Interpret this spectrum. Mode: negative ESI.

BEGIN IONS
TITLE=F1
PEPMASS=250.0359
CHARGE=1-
79.956 32
166.053 999 C5H9FNO4- loss of C3O3
END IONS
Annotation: Formula only (level 4): C8H10FNO7, [M-H]-. Elutes at 22.5 min. CE 35.

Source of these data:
Species: Mus musculus
Acquired on: Thermo Q Exactive Orbitrap
Sample metadata: time: embryonic day 10; health: diabetic pregnancy (hyperglycemic); material: fetal heart; treatment: 13C-glucose infusion of dam for 3 hours; genotype: Akita diabetic dam
Study: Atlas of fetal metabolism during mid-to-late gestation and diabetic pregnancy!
